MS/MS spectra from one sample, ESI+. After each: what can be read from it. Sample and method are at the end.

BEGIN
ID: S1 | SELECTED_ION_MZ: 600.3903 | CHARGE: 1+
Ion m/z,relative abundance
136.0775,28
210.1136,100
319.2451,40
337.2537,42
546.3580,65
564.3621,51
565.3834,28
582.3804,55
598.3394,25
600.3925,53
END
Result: Ion formula C35H54NO7+; adduct and structure open. Likely class: Steroids and steroid derivatives. Confidence 0.92. Retention time: 6.4 min.
Peak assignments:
600.3925 = C35H54NO7+ precursor
582.3804 = C35H52NO6+
546.3580 = C35H48NO4+
337.2537 = C24H33O+
210.1136 = C11H16NO3+
Candidates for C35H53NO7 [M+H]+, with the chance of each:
COC(=O)C(Cc1ccc(OC)cc1)NC(=O)CCC(C)C1CCC2C3C(O)CC4CC(O)CCC4(C)C3CC(O)C12C 0.22
none of these 0.78

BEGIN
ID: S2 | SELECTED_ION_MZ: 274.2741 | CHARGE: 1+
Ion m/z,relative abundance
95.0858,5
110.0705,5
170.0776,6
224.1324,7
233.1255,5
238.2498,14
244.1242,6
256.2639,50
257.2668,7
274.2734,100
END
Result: Ion formula C16H36NO2+; adduct and structure open. Confidence 0.95. Retention time: 6.4 min.
Peak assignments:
274.2734 = C16H36NO2+ precursor
256.2639 = C16H34NO+
95.0858 = C7H11+

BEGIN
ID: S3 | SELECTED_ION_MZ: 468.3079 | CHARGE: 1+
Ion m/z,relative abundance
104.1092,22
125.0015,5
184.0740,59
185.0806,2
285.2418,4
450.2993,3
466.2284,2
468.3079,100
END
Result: [M+H]+ of LPC 14:0, C22H46NO7P; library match, given at the level the spectrum supports. (lysophosphatidylcholine). Retention time: 6.8 min.
Peak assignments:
468.3079 = C22H47NO7P+ precursor
450.2993 = C22H45NO6P+
184.0740 = C5H15NO4P+

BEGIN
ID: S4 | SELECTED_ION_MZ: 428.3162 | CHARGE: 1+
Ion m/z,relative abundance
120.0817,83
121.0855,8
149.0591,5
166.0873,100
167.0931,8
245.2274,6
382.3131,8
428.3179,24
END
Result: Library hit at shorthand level: FA 18:2 amide of phenylalanine | C27H41NO3 | [M+H]+. Compound class: N-acyl amide. Retention time: 9.9 min.
Peak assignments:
428.3179 = C27H42NO3+ precursor
382.3131 = C26H40NO+
245.2274 = C18H29+
166.0873 = C9H12NO2+
120.0817 = C8H10N+

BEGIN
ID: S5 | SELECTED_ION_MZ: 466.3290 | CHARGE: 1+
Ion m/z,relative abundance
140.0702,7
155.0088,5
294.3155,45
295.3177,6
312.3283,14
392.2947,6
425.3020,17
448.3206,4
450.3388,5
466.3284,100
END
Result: Ion formula C23H49NO6P+; adduct and structure open. Likely class: Glycerophospholipids. Confidence 1.00. Retention time: 8.8 min.
Peak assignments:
466.3284 = C23H49NO6P+ precursor
448.3206 = C23H47NO5P+
425.3020 = C21H46O6P+
392.2947 = C20H43NO4P+
312.3283 = C20H42NO+
294.3155 = C20H40N+
140.0702 = C7H10NO2+

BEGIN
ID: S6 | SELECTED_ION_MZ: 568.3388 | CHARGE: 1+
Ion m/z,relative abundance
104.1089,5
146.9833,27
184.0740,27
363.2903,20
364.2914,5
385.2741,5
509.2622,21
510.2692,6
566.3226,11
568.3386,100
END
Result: Ion formula C28H52NNaO7P+; adduct and structure open. Likely class: Glycerophospholipids. Another ion of the same compound would help confirm this. Confidence 0.93. Retention time: 7.6 min.
Peak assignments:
568.3386 = C28H52NNaO7P+ precursor
146.9833 = C2H5NaO4P+

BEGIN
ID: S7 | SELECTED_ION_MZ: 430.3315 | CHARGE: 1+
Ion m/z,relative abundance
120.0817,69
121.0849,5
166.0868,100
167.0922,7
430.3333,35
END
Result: Likely formula C27H43NO3 ([M+H]+, ion C27H44NO3+). Likely class: Carboxylic acids and derivatives. Confidence 0.99. Retention time: 10.5 min.
Peak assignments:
430.3333 = C27H44NO3+ precursor
166.0868 = C9H12NO2+
120.0817 = C8H10N+

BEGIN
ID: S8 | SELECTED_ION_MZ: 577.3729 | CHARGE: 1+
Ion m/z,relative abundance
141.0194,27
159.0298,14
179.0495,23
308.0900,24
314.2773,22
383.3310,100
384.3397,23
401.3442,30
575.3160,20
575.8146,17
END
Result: Ion formula C33H53O8+; adduct and structure open. Likely class: Steroids and steroid derivatives. Confidence 0.92. Retention time: 7.4 min.
Peak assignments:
401.3442 = C27H45O2+
384.3397 = C27H44O+•
383.3310 = C27H43O+
308.0900 = C15H16O7+•
179.0495 = C13H7O+
159.0298 = C6H7O5+
141.0194 = C6H5O4+

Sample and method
Organism: Mus musculus
MS platform: maXis
Preparation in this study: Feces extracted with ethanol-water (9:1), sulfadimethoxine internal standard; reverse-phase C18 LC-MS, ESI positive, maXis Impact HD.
This injection: time: 11 months; strain: C57Bl/6; health: SI, NASH, obese, CD8KO; antibiotics: none; extract: ethanol-water (9:1); material: feces; method: reverse phase C18, ESI positive, maXis Impact HD; genotype: Cd8a knockout; treatment: high-fat diet
Project: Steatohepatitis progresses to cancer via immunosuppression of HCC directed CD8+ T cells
